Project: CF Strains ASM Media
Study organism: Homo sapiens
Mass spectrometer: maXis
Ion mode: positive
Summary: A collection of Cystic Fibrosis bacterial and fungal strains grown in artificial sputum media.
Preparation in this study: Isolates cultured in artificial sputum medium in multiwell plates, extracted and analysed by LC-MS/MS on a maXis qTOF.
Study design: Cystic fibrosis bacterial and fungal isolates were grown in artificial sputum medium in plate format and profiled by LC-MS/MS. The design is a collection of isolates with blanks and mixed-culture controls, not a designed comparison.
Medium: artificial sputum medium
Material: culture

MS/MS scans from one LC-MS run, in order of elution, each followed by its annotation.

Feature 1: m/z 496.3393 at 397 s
80.9488:10 / 124.9995:20 [C2H6O4P+] / 140.1041:13 / 168.0126:15 / 184.0743:100 / 185.0753:18 / 269.2088:12 / 282.2795:9 [C18H36NO+] /
306.2535:10 / 337.2663:11 / 354.1373:12 / 371.1672:10 / 461.2819:11 / 494.3043:12
Annotation: Ion formula C24H51NO7P+; adduct and structure open.

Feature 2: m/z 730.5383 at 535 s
171.1082:10 / 184.0733:100 [C5H15NO4P+] / 301.2125:8 / 337.3083:8 [C22H41O2+] / 339.2850:8 / 345.1789:13 / 365.3001:9 / 489.2958:9 [C25H46O7P+] /
589.5176:32 [C38H69O4+] / 589.6257:8 / 590.5254:23 [C34H73NO4P+] / 591.5297:25 / 633.5731:10 / 686.4450:20
Annotation: Tentative composition C40H77NO8P+. Likely class: Glycerophospholipids.

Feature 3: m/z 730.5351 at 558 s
95.0923:10 / 97.1011:9 [C7H13+] / 114.0991:10 / 151.1490:10 [C11H19+] / 167.1399:9 / 184.0739:100 [C5H15NO4P+] / 589.5173:39 [C38H69O4+] / 590.5163:13 [C37H68NO4+] /
591.5342:17 [C38H71O4+] / 592.5328:14 [C37H70NO4+] / 685.4363:13 / 686.4347:10 / 687.4835:12 / 728.4783:12
Annotation: Tentative composition C40H77NO8P+. Likely class: Glycerophospholipids.

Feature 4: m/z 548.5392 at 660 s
89.0635:74 / 105.0699:59 [C8H9+] / 225.1455:63 / 236.2374:73 [C16H30N+] / 252.2688:68 [C17H34N+] / 262.2899:78 / 263.2082:71 / 264.2668:100 [C18H34N+] /
278.2794:68 / 333.1712:63 / 358.1769:66 / 517.2989:62 / 545.3693:80 / 546.3964:64
Annotation: Fragments are those of a ceramide. Mass fits Cer 36:1;O2, C36H71NO3, as [M+H-H2O]+.

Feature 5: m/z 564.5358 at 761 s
161.0544:6 / 250.2526:5 [C17H32N+] / 251.2531:5 / 252.2691:18 [C17H34N+] / 264.2686:100 [C18H34N+] / 265.2703:38 / 282.2787:37 [C18H36NO+] / 283.2814:13 /
394.3035:7 / 546.5474:6 / 547.5249:6 / 561.3134:7 / 561.3799:5 / 562.3320:6
Annotation: Level 3: Cer 18:1;O2/18:1 | C36H69NO3 | [M+H]+.
